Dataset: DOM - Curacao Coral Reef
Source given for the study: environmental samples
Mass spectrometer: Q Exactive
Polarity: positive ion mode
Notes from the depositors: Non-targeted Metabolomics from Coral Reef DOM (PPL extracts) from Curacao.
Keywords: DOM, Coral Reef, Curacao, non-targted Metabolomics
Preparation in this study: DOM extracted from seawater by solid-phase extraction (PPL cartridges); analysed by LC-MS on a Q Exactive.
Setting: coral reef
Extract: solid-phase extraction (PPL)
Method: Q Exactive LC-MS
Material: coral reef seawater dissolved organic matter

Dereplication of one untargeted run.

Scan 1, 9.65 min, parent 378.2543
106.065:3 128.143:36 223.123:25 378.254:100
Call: C24H32N3O+; most likely C24H31N3O as [M+H]+. No structure assigned.
Assigned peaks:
106.065 C7H8N+
128.143 C8H18N+
223.123 C15H15N2+ (loss of C9H17NO)
378.254 C24H32N3O+ precursor

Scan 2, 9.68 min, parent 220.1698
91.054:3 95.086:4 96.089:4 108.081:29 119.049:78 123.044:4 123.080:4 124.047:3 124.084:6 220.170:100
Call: C14H22NO+; most likely C14H21NO as [M+H]+. No structure assigned. Class: Benzene and substituted derivatives.
Assigned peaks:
95.086 C7H11+ (loss of C7H11NO)
108.081 C7H10N+ (loss of C7H12O)
119.049 C8H7O+ (loss of C6H15N)
123.080 C8H11O+ (loss of C6H11N)
220.170 C14H22NO+ precursor

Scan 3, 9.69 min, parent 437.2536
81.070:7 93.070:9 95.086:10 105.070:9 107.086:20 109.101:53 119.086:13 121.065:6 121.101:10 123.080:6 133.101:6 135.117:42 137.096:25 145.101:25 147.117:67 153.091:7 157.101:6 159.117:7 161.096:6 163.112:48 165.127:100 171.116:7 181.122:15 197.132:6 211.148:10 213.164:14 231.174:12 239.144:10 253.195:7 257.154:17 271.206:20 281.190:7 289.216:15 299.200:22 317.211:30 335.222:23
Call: C24H37O7+; most likely C24H36O7 as [M+H]+. No structure assigned.
Assigned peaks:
81.070 C6H9+
93.070 C7H9+
95.086 C7H11+
105.070 C8H9+
107.086 C8H11+
109.101 C8H13+
119.086 C9H11+
121.065 C8H9O+
121.101 C9H13+
123.080 C8H11O+
133.101 C10H13+
135.117 C10H15+
137.096 C9H13O+
145.101 C11H13+
147.117 C11H15+
153.091 C9H13O2+
157.101 C12H13+
159.117 C12H15+
161.096 C11H13O+
163.112 C11H15O+
165.127 C11H17O+
171.116 C13H15+
181.122 C11H17O2+
197.132 C15H17+
211.148 C16H19+
213.164 C16H21+
231.174 C16H23O+
239.144 C17H19O+ (loss of C7H18O6)
253.195 C19H25+ (loss of C5H12O7)
257.154 C17H21O2+ (loss of C7H16O5)
271.206 C19H27O+ (loss of C5H10O6)
289.216 C19H29O2+ (loss of C5H8O5)
299.200 C20H27O2+ (loss of C4H10O5)
317.211 C20H29O3+ (loss of C4H8O4)
335.222 C20H31O4+ (loss of C4H6O3)
